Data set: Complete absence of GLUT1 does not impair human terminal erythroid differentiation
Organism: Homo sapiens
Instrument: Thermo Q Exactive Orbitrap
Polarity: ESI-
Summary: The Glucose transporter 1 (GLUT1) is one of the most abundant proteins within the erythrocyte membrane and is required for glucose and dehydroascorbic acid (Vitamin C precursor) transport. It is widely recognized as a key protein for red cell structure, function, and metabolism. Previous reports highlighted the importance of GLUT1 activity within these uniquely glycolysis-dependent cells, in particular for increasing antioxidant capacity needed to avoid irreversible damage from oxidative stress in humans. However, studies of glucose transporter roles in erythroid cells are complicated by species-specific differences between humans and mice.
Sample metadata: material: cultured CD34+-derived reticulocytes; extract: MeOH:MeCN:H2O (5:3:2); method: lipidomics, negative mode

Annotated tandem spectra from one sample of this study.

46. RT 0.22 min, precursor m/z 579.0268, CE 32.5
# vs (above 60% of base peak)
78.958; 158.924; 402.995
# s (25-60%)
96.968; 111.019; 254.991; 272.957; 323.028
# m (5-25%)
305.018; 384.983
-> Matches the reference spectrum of Uridine 5'-diphosphoglucuronic acid. Formula C15H22N2O18P2, ion [M-H]-, structure O=C(O)C1OC(OP(=O)(O)OP(=O)(O)OCC2OC(n3ccc(=O)[nH]c3=O)C(O)C2O)C(O)C(O)C1O. Stereochemistry is not determined. Belongs to Nucleosides, nucleotides, and analogues / Pyrimidine nucleotides.
Assigned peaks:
111.019 C4H3N2O2-
254.991 C6H8O9P-
402.995 C9H13N2O12P2-

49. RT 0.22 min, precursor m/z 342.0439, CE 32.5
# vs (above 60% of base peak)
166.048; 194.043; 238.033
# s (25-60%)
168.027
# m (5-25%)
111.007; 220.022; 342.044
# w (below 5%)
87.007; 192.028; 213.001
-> Likely formula C11H15NO10 ([M+Na-2H]-, ion C11H13NNaO10-). Class: Carboxylic acids and derivatives. Another ion of the same compound would help confirm this. Estimated probability 0.93.
Assigned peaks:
111.007 C5H3O3-
166.048 C6H9NNaO3-
168.027 C5H7NNaO4-
194.043 C7H9NNaO4-
220.022 C8H7NNaO5-
238.033 C8H9NNaO6-
342.044 C11H13NNaO10- (precursor)

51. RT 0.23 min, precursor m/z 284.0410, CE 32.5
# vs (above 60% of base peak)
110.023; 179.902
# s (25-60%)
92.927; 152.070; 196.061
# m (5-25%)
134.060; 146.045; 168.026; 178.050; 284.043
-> Ion formula C11H10NO8-; adduct and structure open. Another ion of the same compound would help confirm this. Estimated probability 0.96.
Assigned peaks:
110.023 C5H4NO2-
134.060 C8H8NO-
152.070 C8H10NO2-
178.050 C9H8NO3-
196.061 C9H10NO4- (loss of C2O4)
284.043 C11H10NO8- (precursor)

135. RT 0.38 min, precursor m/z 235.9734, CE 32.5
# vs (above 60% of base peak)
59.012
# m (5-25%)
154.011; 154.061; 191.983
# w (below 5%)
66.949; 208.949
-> Unassigned.

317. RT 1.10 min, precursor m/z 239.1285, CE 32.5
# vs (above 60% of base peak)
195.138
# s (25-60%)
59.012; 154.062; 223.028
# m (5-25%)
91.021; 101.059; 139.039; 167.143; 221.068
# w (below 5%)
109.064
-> Likely formula C13H20O4 ([M-H]-, ion C13H19O4-). Estimated probability 0.97.
Assigned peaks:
101.059 C5H9O2-
139.039 C7H7O3-
154.062 C8H10O3-•
167.143 C11H19O- (loss of C2O3)
195.138 C12H19O2- (loss of CO2)
Candidates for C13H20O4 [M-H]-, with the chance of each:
CC(C)CC(=O)C1=C(O)C(CC(C)C)OC1=O, p=20%
other, p=80%

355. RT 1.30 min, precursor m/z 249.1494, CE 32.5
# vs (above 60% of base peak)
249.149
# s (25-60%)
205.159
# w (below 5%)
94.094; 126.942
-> Ion formula C15H21O3-; adduct and structure open. Estimated probability 0.98.
Assigned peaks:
205.159 C14H21O- (loss of CO2)
249.149 C15H21O3- (precursor)

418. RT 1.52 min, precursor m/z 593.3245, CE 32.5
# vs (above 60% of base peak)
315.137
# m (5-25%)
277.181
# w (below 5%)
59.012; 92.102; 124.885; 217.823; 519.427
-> Formula only (level 4): C32H51O8P, [M-H]-.
Assigned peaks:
277.181 C17H25O3-
315.137 C22H19O2-

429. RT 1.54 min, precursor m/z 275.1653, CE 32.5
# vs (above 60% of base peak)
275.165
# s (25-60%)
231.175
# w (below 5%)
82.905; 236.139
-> Likely formula C17H24O3 ([M-H]-, ion C17H23O3-). Estimated probability 0.90.
Assigned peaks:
231.175 C16H23O- (loss of CO2)
275.165 C17H23O3- (precursor)
Candidates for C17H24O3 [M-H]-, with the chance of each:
3,5-Di-tert-butyl-4-hydroxycinnamic acid, (E)-, CC(C)(C)c1cc(C=CC(=O)O)cc(C(C)(C)C)c1O, p=33%
other, p=67%

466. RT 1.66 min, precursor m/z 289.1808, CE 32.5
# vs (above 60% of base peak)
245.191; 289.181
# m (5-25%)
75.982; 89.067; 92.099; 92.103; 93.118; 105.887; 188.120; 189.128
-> Likely formula C18H26O3 ([M-H]-, ion C18H25O3-). Estimated probability 0.96.
Assigned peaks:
188.120 C13H16O-•
189.128 C13H17O-
245.191 C17H25O- (loss of CO2)
289.181 C18H25O3- (precursor)
Candidates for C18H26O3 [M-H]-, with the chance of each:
CC(C)(C)CC1=CC(=CC(=O)O)C=C(CC(C)(C)C)C1=O, p=5%
4-(3,5-ditert-butyl-4-hydroxyphenyl)but-3-enoic acid, CC(C)(C)c1cc(C=CCC(=O)O)cc(C(C)(C)C)c1O, p=4%
CCC(C(=O)O)=C1C=C(C(C)(C)C)C(=O)C(C(C)(C)C)=C1, p=3%
other, p=88%

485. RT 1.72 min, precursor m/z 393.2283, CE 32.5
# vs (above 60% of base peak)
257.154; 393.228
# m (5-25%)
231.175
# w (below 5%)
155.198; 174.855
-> Ion formula C22H33O6-; adduct and structure open. Estimated probability 0.92.
Assigned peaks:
231.175 C16H23O-
257.154 C17H21O2-
393.228 C22H33O6- (precursor)

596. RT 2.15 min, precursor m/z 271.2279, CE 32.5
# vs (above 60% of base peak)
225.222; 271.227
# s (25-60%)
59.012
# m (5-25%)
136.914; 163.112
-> Ion formula C16H31O3-; adduct and structure open. Class: Fatty Acyls. Estimated probability 0.99.
Assigned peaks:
225.222 C15H29O- (loss of CH2O2)
271.227 C16H31O3- (precursor)

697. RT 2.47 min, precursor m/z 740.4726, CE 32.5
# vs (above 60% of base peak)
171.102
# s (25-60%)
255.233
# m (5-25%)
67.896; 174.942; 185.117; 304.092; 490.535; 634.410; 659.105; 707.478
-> Formula only (level 4): ion C36H71NO12P-; adduct uncertain.
Assigned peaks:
171.102 C9H15O3-
185.117 C10H17O3-
255.233 C16H31O2-

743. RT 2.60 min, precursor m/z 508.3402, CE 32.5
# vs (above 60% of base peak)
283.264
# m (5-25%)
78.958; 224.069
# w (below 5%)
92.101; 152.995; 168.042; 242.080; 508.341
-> Ion formula C25H51NO7P-; adduct and structure open. Class: Glycerophospholipids. Estimated probability 1.00.
Assigned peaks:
224.069 C7H15NO5P-
283.264 C18H35O2-
508.341 C25H51NO7P- (precursor)

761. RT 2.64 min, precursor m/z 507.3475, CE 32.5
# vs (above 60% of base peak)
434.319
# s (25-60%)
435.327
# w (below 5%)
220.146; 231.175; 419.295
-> Ion formula probably C33H47O4-. Estimated probability 0.53.
Assigned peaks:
434.319 C30H42O2-•
435.327 C30H43O2- (loss of C3H4O2)

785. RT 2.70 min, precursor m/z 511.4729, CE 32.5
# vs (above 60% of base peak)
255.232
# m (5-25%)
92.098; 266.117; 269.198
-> Ion formula C32H63O4-; adduct and structure open. Estimated probability 0.98.
Assigned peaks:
255.232 C16H31O2-

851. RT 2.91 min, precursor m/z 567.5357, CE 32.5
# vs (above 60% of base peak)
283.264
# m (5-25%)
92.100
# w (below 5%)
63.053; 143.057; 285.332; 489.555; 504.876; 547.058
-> Ion formula C36H71O4-; adduct and structure open. Estimated probability 0.97.
Assigned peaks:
283.264 C18H35O2-

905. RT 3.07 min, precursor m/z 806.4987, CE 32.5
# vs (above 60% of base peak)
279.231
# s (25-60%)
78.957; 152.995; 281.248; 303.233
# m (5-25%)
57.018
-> Likely formula C44H74NO10P ([M-H]-, ion C44H73NO10P-). Class: Glycerophospholipids. Estimated probability 0.94.
Assigned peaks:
152.995 C3H6O5P-
279.231 C18H31O2-
281.248 C18H33O2-

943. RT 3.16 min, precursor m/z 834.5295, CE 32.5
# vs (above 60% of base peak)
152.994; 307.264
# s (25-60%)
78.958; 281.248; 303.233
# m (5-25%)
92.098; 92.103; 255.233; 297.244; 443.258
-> Likely formula C46H78NO10P ([M-H]-, ion C46H77NO10P-). Class: Glycerophospholipids. Estimated probability 0.95.
Assigned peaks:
152.994 C3H6O5P-
255.233 C16H31O2-
281.248 C18H33O2-
297.244 C21H31N-•
307.264 C20H35O2-
443.258 C30H35O3-

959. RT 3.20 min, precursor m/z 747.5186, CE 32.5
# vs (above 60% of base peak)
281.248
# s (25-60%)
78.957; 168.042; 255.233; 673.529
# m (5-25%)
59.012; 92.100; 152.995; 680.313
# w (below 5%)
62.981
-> PG 16:0_18:1, C40H77O10P, [M-H]-; phosphatidylglycerol (or its isomer BMP) by its class-specific fragments.
Assigned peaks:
152.995 C3H6O5P-
168.042 C8H8O4-•
255.233 C16H31O2-
281.248 C18H33O2-

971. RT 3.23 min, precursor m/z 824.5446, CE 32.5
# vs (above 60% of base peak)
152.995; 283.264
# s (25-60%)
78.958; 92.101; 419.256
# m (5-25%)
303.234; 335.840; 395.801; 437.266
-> [M-H]- of PS 39:4, C45H80NO10P. Estimated probability 0.95.
Assigned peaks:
152.995 C3H6O5P-
283.264 C18H35O2-
437.266 C21H42O7P-

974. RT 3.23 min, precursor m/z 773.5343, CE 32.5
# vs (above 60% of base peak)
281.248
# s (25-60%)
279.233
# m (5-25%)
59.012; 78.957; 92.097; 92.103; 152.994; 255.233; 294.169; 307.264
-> [M-H]- of PG 18:1_18:1, C42H79O10P (rule-based lipid annotation). Chain lengths come from the fragments; sn-positions and double-bond positions are open.
Assigned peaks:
152.994 C3H6O5P-
279.233 C18H31O2-
281.248 C18H33O2-

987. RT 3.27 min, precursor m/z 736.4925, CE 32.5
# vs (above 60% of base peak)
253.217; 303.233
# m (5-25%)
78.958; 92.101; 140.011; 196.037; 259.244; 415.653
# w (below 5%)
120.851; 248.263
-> Head-group and chain ions give phosphatidylethanolamine: PE 16:1_20:4, C41H72NO8P, [M-H]-. Double-bond positions are not determined.
Assigned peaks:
140.011 C2H7NO4P-
196.037 C5H11NO5P-
253.217 C16H29O2-

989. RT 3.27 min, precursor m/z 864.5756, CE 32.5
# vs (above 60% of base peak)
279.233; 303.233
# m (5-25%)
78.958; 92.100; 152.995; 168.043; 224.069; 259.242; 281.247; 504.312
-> phosphatidylcholine; PC 18:2_20:4; C46H80NO8P; [M+CH3COO]-.
Assigned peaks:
152.995 C3H6O5P-
168.043 C4H11NO4P-
224.069 C7H15NO5P-
259.242 C19H31-
279.233 C18H31O2-
281.247 C18H33O2-
303.233 C20H31O2-

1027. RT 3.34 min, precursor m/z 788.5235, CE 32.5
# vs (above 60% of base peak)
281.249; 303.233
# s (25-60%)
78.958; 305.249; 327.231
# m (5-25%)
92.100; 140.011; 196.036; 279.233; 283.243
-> phosphatidylethanolamine; PE 40:7; C45H76NO8P; [M-H]-. Sum composition; the individual chains are not resolved.
Assigned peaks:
140.011 C2H7NO4P-
196.036 C9H8O5-•
279.233 C18H31O2-
281.249 C18H33O2-
303.233 C20H31O2-
327.231 C22H31O2-

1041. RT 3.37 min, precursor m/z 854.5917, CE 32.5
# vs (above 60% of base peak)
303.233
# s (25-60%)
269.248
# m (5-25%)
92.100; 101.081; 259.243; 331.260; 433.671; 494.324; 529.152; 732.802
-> Likely formula C46H84NO8P ([M+HCOO]-, ion C47H85NO10P-). Class: Glycerophospholipids. Estimated probability 0.96.
Assigned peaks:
269.248 C17H33O2-
303.233 C20H31O2-
494.324 C24H49NO7P-

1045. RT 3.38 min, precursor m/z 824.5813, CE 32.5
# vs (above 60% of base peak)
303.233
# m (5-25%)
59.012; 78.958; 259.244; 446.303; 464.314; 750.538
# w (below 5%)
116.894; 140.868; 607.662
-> Likely formula C44H80NO7P ([M+CH3COO]-, ion C46H83NO9P-). Class: Glycerophospholipids. Estimated probability 0.94.
Assigned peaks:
446.303 C23H45NO5P-
464.314 C23H47NO6P-

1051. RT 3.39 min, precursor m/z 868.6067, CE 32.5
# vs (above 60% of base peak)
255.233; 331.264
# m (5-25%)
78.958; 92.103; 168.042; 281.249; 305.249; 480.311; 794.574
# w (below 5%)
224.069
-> Ion formula C48H87NO10P-; adduct and structure open. Class: Glycerophospholipids. Estimated probability 1.00.
Assigned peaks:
168.042 C4H11NO4P-
224.069 C7H15NO5P-
255.233 C16H31O2-
281.249 C18H33O2-

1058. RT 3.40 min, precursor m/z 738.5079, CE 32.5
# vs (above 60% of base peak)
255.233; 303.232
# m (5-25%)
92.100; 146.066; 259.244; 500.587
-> Likely formula C41H74NO8P ([M-H]-, ion C41H73NO8P-). Class: Glycerophospholipids. Estimated probability 0.98.
Assigned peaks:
255.233 C16H31O2-
303.232 C20H31O2-

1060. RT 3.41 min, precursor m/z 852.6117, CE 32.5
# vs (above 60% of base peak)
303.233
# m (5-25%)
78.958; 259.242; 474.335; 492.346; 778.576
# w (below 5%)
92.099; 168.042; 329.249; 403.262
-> Likely formula C46H84NO7P ([M+CH3COO]-, ion C48H87NO9P-). Class: Glycerophospholipids. Estimated probability 0.94.
Assigned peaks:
168.042 C4H11NO4P-
259.242 C19H31-
303.233 C20H31O2-
474.335 C25H49NO5P-
492.346 C25H51NO6P-

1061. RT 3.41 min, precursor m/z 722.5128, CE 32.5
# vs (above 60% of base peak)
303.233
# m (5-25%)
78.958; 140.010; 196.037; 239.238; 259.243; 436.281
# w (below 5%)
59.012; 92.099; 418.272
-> Likely formula C41H74NO7P ([M-H]-, ion C41H73NO7P-). Class: Glycerophospholipids. Estimated probability 1.00.
Assigned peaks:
140.010 C2H7NO4P-
196.037 C5H11NO5P-
239.238 C16H31O-
259.243 C19H31-
303.233 C20H31O2-
436.281 C21H43NO6P-

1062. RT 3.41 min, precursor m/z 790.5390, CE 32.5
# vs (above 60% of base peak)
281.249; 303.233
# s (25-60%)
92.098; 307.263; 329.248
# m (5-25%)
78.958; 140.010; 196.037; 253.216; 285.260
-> [M-H]- of PE 40:6, C45H78NO8P (rule-based lipid annotation).
Assigned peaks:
140.010 C2H7NO4P-
196.037 C5H11NO5P-
253.216 C16H29O2-
303.233 C20H31O2-
307.263 C20H35O2-
329.248 C22H33O2-

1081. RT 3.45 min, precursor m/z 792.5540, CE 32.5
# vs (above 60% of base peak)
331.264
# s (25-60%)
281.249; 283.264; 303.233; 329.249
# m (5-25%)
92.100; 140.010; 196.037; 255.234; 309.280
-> Fragments are those of a phosphatidylethanolamine. Mass fits PE 40:5, C45H80NO8P, as [M-H]-.
Assigned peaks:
140.010 C2H7NO4P-
196.037 C5H11NO5P-

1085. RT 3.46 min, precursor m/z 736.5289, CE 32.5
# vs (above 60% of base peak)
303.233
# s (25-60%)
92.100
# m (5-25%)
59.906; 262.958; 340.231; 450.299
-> Likely formula C42H76NO7P ([M-H]-, ion C42H75NO7P-). Class: Glycerophospholipids. Estimated probability 0.97.
Assigned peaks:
303.233 C20H31O2-
450.299 C22H45NO6P-

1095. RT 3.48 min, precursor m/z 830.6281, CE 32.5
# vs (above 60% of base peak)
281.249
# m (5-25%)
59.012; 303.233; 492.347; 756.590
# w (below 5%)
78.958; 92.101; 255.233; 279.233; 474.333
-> Likely formula C44H86NO7P ([M+CH3COO]-, ion C46H89NO9P-). Class: Glycerophospholipids. Estimated probability 0.95.
Assigned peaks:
281.249 C18H33O2-
756.590 C43H83NO7P- (loss of C3H6O2)

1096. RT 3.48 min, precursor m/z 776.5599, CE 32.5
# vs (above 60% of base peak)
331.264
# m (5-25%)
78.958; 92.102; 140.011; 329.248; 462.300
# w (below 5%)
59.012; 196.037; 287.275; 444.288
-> Likely formula C45H80NO7P ([M-H]-, ion C45H79NO7P-). Class: Glycerophospholipids. Estimated probability 0.98.
Assigned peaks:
140.011 C2H7NO4P-
196.037 C5H11NO5P-
329.248 C22H33O2-
